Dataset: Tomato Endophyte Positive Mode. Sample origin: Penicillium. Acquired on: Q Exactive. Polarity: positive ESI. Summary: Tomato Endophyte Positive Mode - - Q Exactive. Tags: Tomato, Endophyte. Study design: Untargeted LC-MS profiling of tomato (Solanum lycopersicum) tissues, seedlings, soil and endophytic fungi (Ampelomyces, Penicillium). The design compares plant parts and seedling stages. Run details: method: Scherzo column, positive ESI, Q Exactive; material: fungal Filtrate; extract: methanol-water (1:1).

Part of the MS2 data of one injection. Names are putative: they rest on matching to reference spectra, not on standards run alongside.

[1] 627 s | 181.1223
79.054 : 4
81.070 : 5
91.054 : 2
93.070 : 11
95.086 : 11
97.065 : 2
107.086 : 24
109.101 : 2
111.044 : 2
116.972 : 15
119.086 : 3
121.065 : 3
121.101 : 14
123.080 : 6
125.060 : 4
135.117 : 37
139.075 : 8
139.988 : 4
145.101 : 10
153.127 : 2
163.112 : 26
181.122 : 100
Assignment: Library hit: Dihydroactinidiolide; C11H16O2; [M+H]+; CC1(C)CCCC2(C)OC(=O)C=C12. Compound class: Organoheterocyclic compounds > Benzofurans.
Peak formulas, by exact mass: 79.054 C6H7+ | 81.070 C6H9+ | 91.054 C7H7+ (loss of C4H10O2) | 93.070 C7H9+ (loss of C4H8O2) | 95.086 C7H11+ (loss of C4H6O2) | 97.065 C6H9O+ (loss of C5H8O) | 107.086 C8H11+ (loss of C3H6O2) | 109.101 C8H13+ (loss of C3H4O2) | 111.044 C6H7O2+ (loss of C5H10) | 119.086 C9H11+ (loss of C2H6O2) | 121.065 C8H9O+ (loss of C3H8O) | 121.101 C9H13+ (loss of C2H4O2) | 123.080 C8H11O+ (loss of C3H6O) | 125.060 C7H9O2+ (loss of C4H8) | 135.117 C10H15+ (loss of CH2O2) | 139.075 C8H11O2+ (loss of C3H6) | 145.101 C11H13+ (loss of 2 H2O) | 153.127 C10H17O+ (loss of CO) | 163.112 C11H15O+ (loss of H2O) | 181.122 C11H17O2+ (precursor)

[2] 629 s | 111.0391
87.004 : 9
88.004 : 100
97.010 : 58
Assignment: Unknown.

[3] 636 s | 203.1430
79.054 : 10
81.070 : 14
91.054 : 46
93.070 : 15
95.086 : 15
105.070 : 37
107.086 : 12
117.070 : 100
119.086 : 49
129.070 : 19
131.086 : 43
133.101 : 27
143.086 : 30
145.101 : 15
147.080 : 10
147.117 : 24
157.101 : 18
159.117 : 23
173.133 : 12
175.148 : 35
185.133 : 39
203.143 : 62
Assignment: Ion formula C14H19O+; adduct and structure open.
Peak formulas, by exact mass: 79.054 C6H7+ | 81.070 C6H9+ | 91.054 C7H7+ | 93.070 C7H9+ | 95.086 C7H11+ | 105.070 C8H9+ (loss of C6H10O) | 107.086 C8H11+ (loss of C6H8O) | 117.070 C9H9+ (loss of C5H10O) | 119.086 C9H11+ (loss of C5H8O) | 129.070 C10H9+ (loss of C4H10O) | 131.086 C10H11+ (loss of C4H8O) | 133.101 C10H13+ (loss of C4H6O) | 143.086 C11H11+ (loss of C3H8O) | 145.101 C11H13+ (loss of C3H6O) | 147.080 C10H11O+ (loss of C4H8) | 147.117 C11H15+ (loss of C3H4O) | 157.101 C12H13+ (loss of C2H6O) | 159.117 C12H15+ (loss of C2H4O) | 173.133 C13H17+ (loss of CH2O) | 175.148 C13H19+ (loss of CO) | 185.133 C14H17+ (loss of H2O) | 203.143 C14H19O+ (precursor)

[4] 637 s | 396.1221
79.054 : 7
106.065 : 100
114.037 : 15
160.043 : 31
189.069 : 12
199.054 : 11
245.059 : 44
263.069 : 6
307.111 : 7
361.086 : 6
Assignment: C17H22N3O6S+; most likely C17H21N3O6S as [M+H]+. No structure assigned. Likely class: Carboxylic acids and derivatives.
Chance of each structure for C17H21N3O6S [M+H]+: CC1(C)SC(C(NC(=O)C(N)c2ccccc2)C(=O)O)N(C=O)C1C(=O)O 0.20 | CC1(C)SC(C(NC(=O)C(NC=O)c2ccccc2)C(=O)O)NC1C(=O)O (in silico) 0.06 | not listed 0.74
Peak formulas, by exact mass: 79.054 C6H7+ | 106.065 C7H8N+ | 114.037 C5H8NS+ | 160.043 C6H10NO2S+ | 245.059 C9H13N2O4S+ | 263.069 C9H15N2O5S+ | 307.111 C15H19N2O3S+ (loss of C2H3NO3) | 361.086 C17H17N2O5S+ (loss of H2O + NH3)

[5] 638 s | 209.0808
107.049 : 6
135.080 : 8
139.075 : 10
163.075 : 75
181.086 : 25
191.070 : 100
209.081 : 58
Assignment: C11H13O4+; most likely C11H12O4 as [M+H]+. No structure assigned.
Chance of each structure for C11H12O4 [M+H]+: 8-hydroxy-6-methoxy-7-methyl-3,4-dihydroisochromen-1-one, COc1cc2c(c(O)c1C)C(=O)OCC2 0.21 | 8-hydroxy-6-methoxy-5-methyl-3,4-dihydroisochromen-1-one, COc1cc(O)c2c(c1C)CCOC2=O 0.09 | 3-hydroxy-6-methoxy-4,5-dimethylphthalaldehyde, COc1c(C)c(C)c(O)c(C=O)c1C=O 0.03 | not listed 0.67
Peak formulas, by exact mass: 107.049 C7H7O+ | 135.080 C9H11O+ (loss of C2H2O3) | 139.075 C8H11O2+ (loss of C3H2O2) | 163.075 C10H11O2+ (loss of CH2O2) | 181.086 C10H13O3+ (loss of CO) | 191.070 C11H11O3+ (loss of H2O) | 209.081 C11H13O4+ (precursor)

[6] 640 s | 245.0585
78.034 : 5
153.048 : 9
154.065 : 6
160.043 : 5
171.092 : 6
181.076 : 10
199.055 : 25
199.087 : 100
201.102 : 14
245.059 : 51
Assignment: No annotation.

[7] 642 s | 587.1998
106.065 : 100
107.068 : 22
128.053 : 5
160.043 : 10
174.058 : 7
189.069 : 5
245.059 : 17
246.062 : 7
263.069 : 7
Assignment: Not annotated.

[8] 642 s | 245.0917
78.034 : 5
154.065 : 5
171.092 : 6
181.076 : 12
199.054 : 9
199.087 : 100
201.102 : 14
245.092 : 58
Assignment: C13H13N2O3+; most likely C13H12N2O3 as [M+H]+. No structure assigned.
Peak formulas, by exact mass: 78.034 C5H4N+ | 154.065 C11H8N+ (loss of C2H5NO3) | 171.092 C11H11N2+ (loss of C2H2O3) | 181.076 C12H9N2+ (loss of CH2O2 + H2O) | 199.087 C12H11N2O+ (loss of CH2O2) | 201.102 C12H13N2O+ (loss of CO2) | 245.092 C13H13N2O3+ (precursor)
